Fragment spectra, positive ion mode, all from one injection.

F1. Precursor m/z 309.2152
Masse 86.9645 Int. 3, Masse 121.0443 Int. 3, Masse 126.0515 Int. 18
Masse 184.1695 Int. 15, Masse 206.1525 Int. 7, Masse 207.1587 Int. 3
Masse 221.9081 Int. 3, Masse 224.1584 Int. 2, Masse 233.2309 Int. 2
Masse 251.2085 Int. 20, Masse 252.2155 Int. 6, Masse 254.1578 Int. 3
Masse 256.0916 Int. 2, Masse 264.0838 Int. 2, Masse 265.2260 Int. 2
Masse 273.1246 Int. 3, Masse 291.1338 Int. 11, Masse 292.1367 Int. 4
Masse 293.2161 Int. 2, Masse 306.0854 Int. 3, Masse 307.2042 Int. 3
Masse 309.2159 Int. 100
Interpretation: Composition C15H30N2NaO3+; not identified further. This ion alone may not settle the call. RT = 3.3 min

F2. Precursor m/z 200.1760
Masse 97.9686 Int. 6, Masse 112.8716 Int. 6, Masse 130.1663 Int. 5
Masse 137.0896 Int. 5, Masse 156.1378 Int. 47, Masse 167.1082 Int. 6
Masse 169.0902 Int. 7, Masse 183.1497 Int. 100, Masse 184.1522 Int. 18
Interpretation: Composition C10H22N3O+; not identified further. This ion alone may not settle the call. RT = 3.4 min

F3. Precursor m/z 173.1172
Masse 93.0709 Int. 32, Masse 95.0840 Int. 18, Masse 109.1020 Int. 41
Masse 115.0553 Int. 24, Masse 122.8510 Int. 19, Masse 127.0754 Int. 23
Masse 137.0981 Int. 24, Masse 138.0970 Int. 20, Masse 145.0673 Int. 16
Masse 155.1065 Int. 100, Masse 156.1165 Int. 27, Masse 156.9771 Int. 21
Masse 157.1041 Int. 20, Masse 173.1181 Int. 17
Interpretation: C9H17O3+; most likely C9H16O3 as [M+H]+. No structure assigned. RT = 3.9 min

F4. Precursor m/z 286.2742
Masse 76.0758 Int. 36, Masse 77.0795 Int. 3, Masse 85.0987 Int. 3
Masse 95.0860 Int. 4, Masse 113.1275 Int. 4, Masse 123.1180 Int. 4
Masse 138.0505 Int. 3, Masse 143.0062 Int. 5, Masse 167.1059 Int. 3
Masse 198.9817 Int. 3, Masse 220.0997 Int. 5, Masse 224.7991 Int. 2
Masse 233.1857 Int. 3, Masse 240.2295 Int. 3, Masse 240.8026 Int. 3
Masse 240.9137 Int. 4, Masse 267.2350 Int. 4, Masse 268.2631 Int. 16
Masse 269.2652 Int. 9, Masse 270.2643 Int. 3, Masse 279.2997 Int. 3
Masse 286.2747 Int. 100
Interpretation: C17H36NO2+; most likely C17H35NO2 as [M+H]+. No structure assigned. Likely class: Fatty Acyls. RT = 6.4 min.
Possible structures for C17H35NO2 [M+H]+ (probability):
  0.38 N-(2-hydroxypropyl)tetradecanamide, CCCCCCCCCCCCCC(=O)NCC(C)O
  0.62 something else

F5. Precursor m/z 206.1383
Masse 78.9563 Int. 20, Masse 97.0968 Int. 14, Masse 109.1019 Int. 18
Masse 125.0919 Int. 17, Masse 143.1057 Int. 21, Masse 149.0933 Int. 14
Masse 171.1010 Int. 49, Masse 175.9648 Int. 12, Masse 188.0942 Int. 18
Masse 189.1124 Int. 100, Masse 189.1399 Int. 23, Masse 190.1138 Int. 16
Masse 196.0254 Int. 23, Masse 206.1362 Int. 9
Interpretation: Composition C9H20NO4+; not identified further. RT = 3.2 min

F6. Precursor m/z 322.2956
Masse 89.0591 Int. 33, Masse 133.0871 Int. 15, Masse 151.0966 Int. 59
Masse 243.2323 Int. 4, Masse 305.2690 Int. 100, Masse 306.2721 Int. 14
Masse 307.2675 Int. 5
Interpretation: C17H40NO4+; most likely C17H36O4 as [M+NH4]+. No structure assigned. Likely class: Organooxygen compounds. RT = 6.5 min.
Possible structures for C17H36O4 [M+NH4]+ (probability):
  0.40 2-[2-(2-undecoxyethoxy)ethoxy]ethanol, CCCCCCCCCCCOCCOCCOCCO
  0.08 2-[2-[2-(9-methyldecoxy)ethoxy]ethoxy]ethanol, CC(C)CCCCCCCCOCCOCCOCCO
  0.04 2-[2-[2-(8-methyldecoxy)ethoxy]ethoxy]ethanol, CCC(C)CCCCCCCOCCOCCOCCO
  0.48 something else

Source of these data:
Source: Homo sapiens
MS platform: maXis
Study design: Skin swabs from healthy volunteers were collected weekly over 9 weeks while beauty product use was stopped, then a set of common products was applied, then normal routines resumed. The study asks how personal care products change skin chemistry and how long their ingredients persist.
Sample: clinical group: healthy; method: C18 positive ESI, maXis Q-TOF; treatment: personal products resumed; time: week 9; material: skin swab, Arm
Data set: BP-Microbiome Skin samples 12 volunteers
